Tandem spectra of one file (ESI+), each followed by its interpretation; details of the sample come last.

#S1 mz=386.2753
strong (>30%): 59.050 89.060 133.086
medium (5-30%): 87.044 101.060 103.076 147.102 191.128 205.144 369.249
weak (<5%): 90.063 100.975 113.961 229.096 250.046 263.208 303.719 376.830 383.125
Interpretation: C17H40NO8+; most likely C17H36O8 as [M+NH4]+. No structure assigned. Class: Organooxygen compounds. Elutes at 169 s.
Peak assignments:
m/z 369.249 C17H37O8+ loss of NH3
m/z 205.144 C10H21O4+ loss of C7H19NO4
m/z 191.128 C9H19O4+ loss of C8H21NO4
m/z 147.102 C7H15O3+
m/z 133.086 C6H13O3+
m/z 103.076 C5H11O2+
m/z 101.060 C5H9O2+
m/z 89.060 C4H9O2+
m/z 87.044 C4H7O2+
m/z 59.050 C3H7O+

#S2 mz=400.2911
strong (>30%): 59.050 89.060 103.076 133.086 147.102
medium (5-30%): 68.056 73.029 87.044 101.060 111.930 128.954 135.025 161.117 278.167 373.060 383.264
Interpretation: C18H42NO8+; most likely C18H38O8 as [M+NH4]+. No structure assigned. Class: Organooxygen compounds. Elutes at 180 s.
Peak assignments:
m/z 383.264 C18H39O8+ loss of NH3
m/z 161.117 C8H17O3+
m/z 147.102 C7H15O3+
m/z 133.086 C6H13O3+
m/z 103.076 C5H11O2+
m/z 101.060 C5H9O2+
m/z 89.060 C4H9O2+
m/z 87.044 C4H7O2+
m/z 73.029 C3H5O2+
m/z 59.050 C3H7O+

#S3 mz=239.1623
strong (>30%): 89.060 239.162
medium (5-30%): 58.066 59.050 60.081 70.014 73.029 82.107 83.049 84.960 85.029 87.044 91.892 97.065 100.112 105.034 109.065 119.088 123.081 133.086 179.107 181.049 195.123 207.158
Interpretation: The ion is C12H24NaO3+. Another ion of the same compound would help confirm this. Elutes at 192 s.
Peak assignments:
m/z 239.162 precursor
m/z 123.081 C8H11O+ loss of C4H13NaO2
m/z 109.065 C7H9O+ loss of C5H15NaO2
m/z 97.065 C6H9O+ loss of C6H15NaO2
m/z 87.044 C4H7O2+ loss of C8H17NaO
m/z 85.029 C4H5O2+ loss of C8H19NaO
m/z 83.049 C5H7O+ loss of C7H17NaO2
m/z 73.029 C3H5O2+ loss of C9H19NaO
m/z 59.050 C3H7O+ loss of C9H17NaO2

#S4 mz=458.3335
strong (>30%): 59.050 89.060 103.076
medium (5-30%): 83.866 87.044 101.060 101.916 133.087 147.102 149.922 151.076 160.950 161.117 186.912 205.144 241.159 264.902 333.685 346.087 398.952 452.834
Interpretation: C21H48NO9+; most likely C21H44O9 as [M+NH4]+. No structure assigned. Elutes at 195 s.
Structure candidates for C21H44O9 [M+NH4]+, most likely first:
CCCCOCCOCCOCCOCCOCCOCCOCCOCCOC (17%)
something else (83%)
Peak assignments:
m/z 241.159 C17H21O+
m/z 205.144 C10H21O4+
m/z 161.117 C8H17O3+
m/z 151.076 C9H11O2+
m/z 147.102 C7H15O3+
m/z 133.087 C6H13O3+
m/z 103.076 C5H11O2+
m/z 101.060 C5H9O2+
m/z 89.060 C4H9O2+
m/z 87.044 C4H7O2+
m/z 59.050 C3H7O+

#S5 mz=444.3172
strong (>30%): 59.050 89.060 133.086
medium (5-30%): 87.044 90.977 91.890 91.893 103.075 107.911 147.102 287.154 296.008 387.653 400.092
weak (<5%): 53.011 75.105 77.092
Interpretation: C20H46NO9+; most likely C20H42O9 as [M+NH4]+. No structure assigned. Elutes at 186 s.
Peak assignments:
m/z 147.102 C7H15O3+
m/z 133.086 C6H13O3+
m/z 103.075 C5H11O2+
m/z 89.060 C4H9O2+
m/z 87.044 C4H7O2+
m/z 59.050 C3H7O+

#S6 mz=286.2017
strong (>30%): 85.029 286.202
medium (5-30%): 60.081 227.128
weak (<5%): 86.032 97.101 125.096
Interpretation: The ion is C15H28NO4+. Elutes at 189 s.
Peak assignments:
m/z 286.202 precursor
m/z 227.128 C12H19O4+ loss of C3H9N
m/z 97.101 C7H13+ loss of C8H15NO4
m/z 85.029 C4H5O2+
m/z 60.081 C3H10N+

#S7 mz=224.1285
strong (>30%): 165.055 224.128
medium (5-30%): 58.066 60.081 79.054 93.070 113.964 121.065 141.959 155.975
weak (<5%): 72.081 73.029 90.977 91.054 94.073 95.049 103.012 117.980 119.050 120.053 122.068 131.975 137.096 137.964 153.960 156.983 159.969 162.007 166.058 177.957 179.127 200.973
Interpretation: The ion is C12H18NO3+. Elutes at 192 s.
Peak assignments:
m/z 224.128 precursor
m/z 165.055 C9H9O3+ loss of C3H9N
m/z 137.096 C9H13O+ loss of C3H5NO2
m/z 121.065 C8H9O+ loss of C4H9NO2
m/z 119.050 C8H7O+ loss of C4H11NO2
m/z 95.049 C6H7O+ loss of C6H11NO2
m/z 93.070 C7H9+ loss of C5H9NO3
m/z 91.054 C7H7+ loss of C5H11NO3
m/z 79.054 C6H7+ loss of C6H11NO3
m/z 72.081 C4H10N+ loss of C8H8O3
m/z 60.081 C3H10N+ loss of C9H8O3
m/z 58.066 C3H8N+ loss of C9H10O3

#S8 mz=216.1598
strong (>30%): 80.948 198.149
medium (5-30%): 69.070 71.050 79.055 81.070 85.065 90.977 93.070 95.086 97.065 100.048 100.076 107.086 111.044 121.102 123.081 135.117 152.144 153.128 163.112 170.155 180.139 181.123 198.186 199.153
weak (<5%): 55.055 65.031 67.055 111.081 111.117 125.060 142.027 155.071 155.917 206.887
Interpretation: The ion is C11H22NO3+. Elutes at 194 s.
Peak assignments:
m/z 198.149 C11H20NO2+ loss of H2O
m/z 181.123 C11H17O2+ loss of H2O + NH3
m/z 180.139 C11H18NO+ loss of 2 H2O
m/z 170.155 C10H20NO+ loss of CH2O2
m/z 163.112 C11H15O+ loss of 2 H2O + NH3
m/z 153.128 C10H17O+ loss of CH5NO2
m/z 152.144 C10H18N+ loss of CH2O2 + H2O
m/z 135.117 C10H15+ loss of CH7NO3
m/z 123.081 C8H11O+ loss of C3H11NO2
m/z 121.102 C9H13+ loss of C2H9NO3
m/z 111.117 C8H15+ loss of C3H7NO3
m/z 111.081 C7H11O+ loss of C4H11NO2
m/z 111.044 C6H7O2+ loss of C5H15NO
m/z 107.086 C8H11+ loss of C3H11NO3
m/z 100.076 C5H10NO+ loss of C6H12O2
m/z 97.065 C6H9O+ loss of C5H13NO2
m/z 95.086 C7H11+ loss of C4H11NO3
m/z 93.070 C7H9+ loss of C4H13NO3
m/z 85.065 C5H9O+ loss of C6H13NO2
m/z 81.070 C6H9+ loss of C5H13NO3
m/z 79.055 C6H7+ loss of C5H15NO3
m/z 71.050 C4H7O+ loss of C7H15NO2
m/z 69.070 C5H9+ loss of C6H13NO3
m/z 55.055 C4H7+ loss of C7H15NO3

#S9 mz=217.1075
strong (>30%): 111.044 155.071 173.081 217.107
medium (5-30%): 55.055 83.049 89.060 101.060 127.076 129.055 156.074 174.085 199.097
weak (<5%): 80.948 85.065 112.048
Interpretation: The ion is C10H17O5+. Elutes at 163 s.
Peak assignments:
m/z 217.107 precursor
m/z 199.097 C10H15O4+ loss of H2O
m/z 173.081 C8H13O4+ loss of C2H4O
m/z 155.071 C8H11O3+ loss of C2H6O2
m/z 129.055 C6H9O3+ loss of C4H8O2
m/z 127.076 C7H11O2+ loss of C3H6O3
m/z 111.044 C6H7O2+ loss of C4H10O3
m/z 101.060 C5H9O2+ loss of C5H8O3
m/z 89.060 C4H9O2+ loss of C6H8O3
m/z 83.049 C5H7O+ loss of C5H10O4
m/z 55.055 C4H7+ loss of C6H10O5

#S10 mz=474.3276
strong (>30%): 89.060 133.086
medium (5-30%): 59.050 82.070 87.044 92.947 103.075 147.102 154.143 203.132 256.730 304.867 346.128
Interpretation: C21H48NO10+; most likely C21H44O10 as [M+NH4]+. No structure assigned. Elutes at 178 s.
Structure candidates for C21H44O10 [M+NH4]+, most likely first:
CCOCCOCCOCCOCCOCCOCCOCCOCCOCCOC (12%)
something else (88%)
Peak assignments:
m/z 147.102 C7H15O3+
m/z 133.086 C6H13O3+
m/z 103.075 C5H11O2+
m/z 89.060 C4H9O2+
m/z 87.044 C4H7O2+
m/z 59.050 C3H7O+

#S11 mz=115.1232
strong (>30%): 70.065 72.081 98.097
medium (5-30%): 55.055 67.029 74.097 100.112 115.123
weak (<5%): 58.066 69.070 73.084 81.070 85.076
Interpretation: C6H15N2+; most likely C6H14N2 as [M+H]+. No structure assigned. Elutes at 163 s.
Structure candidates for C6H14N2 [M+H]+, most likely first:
2-(butylideneamino)ethanamine, CCCC=NCCN (11%)
2,3-dimethylpiperazine, CC1NCCNC1C (3%)
something else (86%)
Peak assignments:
m/z 115.123 precursor
m/z 98.097 C6H12N+ loss of NH3
m/z 74.097 C4H12N+ loss of C2H3N
m/z 72.081 C4H10N+ loss of C2H5N
m/z 70.065 C4H8N+ loss of C2H7N
m/z 58.066 C3H8N+ loss of C3H7N
m/z 55.055 C4H7+ loss of C2H8N2

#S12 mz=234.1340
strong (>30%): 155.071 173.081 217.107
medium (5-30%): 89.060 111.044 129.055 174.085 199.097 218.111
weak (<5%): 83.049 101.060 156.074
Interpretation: The ion is C10H20NO5+. Elutes at 163 s.
Peak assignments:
m/z 217.107 C10H17O5+ loss of NH3
m/z 199.097 C10H15O4+ loss of H2O + NH3
m/z 173.081 C8H13O4+ loss of C2H7NO
m/z 155.071 C8H11O3+ loss of C2H9NO2
m/z 129.055 C6H9O3+ loss of C4H11NO2
m/z 111.044 C6H7O2+ loss of C4H13NO3
m/z 101.060 C5H9O2+ loss of C5H11NO3
m/z 89.060 C4H9O2+ loss of C6H11NO3

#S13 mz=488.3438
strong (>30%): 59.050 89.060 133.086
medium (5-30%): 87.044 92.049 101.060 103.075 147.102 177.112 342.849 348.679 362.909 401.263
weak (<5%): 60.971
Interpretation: C22H50NO10+; most likely C22H46O10 as [M+NH4]+. No structure assigned. Elutes at 189 s.
Structure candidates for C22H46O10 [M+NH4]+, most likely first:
CCCOCCOCCOCCOCCOCCOCCOCCOCCOCCOC (28%)
COCCOCCOCCOCCOCCOCCOCCOCCOCCOC(C)C (11%)
something else (61%)
Peak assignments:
m/z 177.112 C8H17O4+
m/z 147.102 C7H15O3+
m/z 133.086 C6H13O3+
m/z 103.075 C5H11O2+
m/z 101.060 C5H9O2+
m/z 89.060 C4H9O2+
m/z 87.044 C4H7O2+
m/z 59.050 C3H7O+

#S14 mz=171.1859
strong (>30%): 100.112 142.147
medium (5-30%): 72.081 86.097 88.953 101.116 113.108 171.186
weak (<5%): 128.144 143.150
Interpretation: C10H23N2+; most likely C10H22N2 as [M+H]+. No structure assigned. Elutes at 197 s.
Structure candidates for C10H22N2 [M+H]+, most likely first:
N,N,N',N'-tetraethylethene-1,2-diamine, CCN(C=CN(CC)CC)CC (17%)
something else (83%)
Peak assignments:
m/z 171.186 precursor
m/z 128.144 C8H18N+ loss of C2H5N
m/z 113.108 C6H13N2+ loss of C4H10
m/z 100.112 C6H14N+ loss of C4H9N
m/z 86.097 C5H12N+ loss of C5H11N
m/z 72.081 C4H10N+ loss of C6H13N

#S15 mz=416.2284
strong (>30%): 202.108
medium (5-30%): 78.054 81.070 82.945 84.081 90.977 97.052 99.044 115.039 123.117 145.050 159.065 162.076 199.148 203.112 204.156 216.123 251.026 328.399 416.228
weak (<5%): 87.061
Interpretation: C20H34NO8+; most likely C20H33NO8 as [M+H]+. No structure assigned. Elutes at 155 s.
Peak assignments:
m/z 416.228 precursor
m/z 216.123 C10H18NO4+
m/z 202.108 C9H16NO4+
m/z 199.148 C15H19+
m/z 162.076 C6H12NO4+
m/z 159.065 C7H11O4+
m/z 145.050 C6H9O4+
m/z 123.117 C9H15+
m/z 115.039 C5H7O3+
m/z 99.044 C5H7O2+
m/z 84.081 C5H10N+
m/z 81.070 C6H9+

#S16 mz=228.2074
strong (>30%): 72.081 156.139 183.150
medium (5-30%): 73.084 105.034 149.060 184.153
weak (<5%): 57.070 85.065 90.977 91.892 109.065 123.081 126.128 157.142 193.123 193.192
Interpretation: The ion is C12H26N3O+. Elutes at 192 s.
Peak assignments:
m/z 183.150 C10H19N2O+ loss of C2H7N
m/z 156.139 C9H18NO+ loss of C3H8N2
m/z 123.081 C8H11O+ loss of C4H15N3
m/z 109.065 C7H9O+ loss of C5H17N3
m/z 105.034 C7H5O+ loss of C5H21N3
m/z 72.081 C4H10N+ loss of C8H16N2O
m/z 57.070 C4H9+ loss of C8H17N3O

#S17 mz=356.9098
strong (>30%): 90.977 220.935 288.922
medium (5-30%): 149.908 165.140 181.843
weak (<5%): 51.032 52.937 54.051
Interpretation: No annotation. Elutes at 195 s.

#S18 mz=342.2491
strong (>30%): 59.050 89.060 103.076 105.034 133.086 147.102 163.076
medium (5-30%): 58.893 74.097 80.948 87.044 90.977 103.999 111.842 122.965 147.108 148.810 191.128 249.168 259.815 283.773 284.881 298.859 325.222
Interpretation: C15H36NO7+; most likely C15H32O7 as [M+NH4]+. No structure assigned. Class: Organooxygen compounds. Elutes at 165 s.
Structure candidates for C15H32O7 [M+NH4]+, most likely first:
CCOCCOCCOCCOCCOCCOCCOC (11%)
COCCOCCCOCCOCCOCCOCCOC (in silico) (8%)
OCCCOCCCOCCCOCCOCCOCCO (in silico) (3%)
something else (78%)
Peak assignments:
m/z 325.222 C15H33O7+ loss of NH3
m/z 163.076 C10H11O2+ loss of C5H25NO5
m/z 147.102 C7H15O3+ loss of C8H21NO4
m/z 133.086 C6H13O3+
m/z 105.034 C7H5O+
m/z 103.076 C5H11O2+
m/z 89.060 C4H9O2+
m/z 87.044 C4H7O2+
m/z 59.050 C3H7O+

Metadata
Sample origin: Homo sapiens
Mass spectrometer: Q Exactive
Material: serum
Data set: U19 T1000 Serum Untargeted Metabolomics
Repository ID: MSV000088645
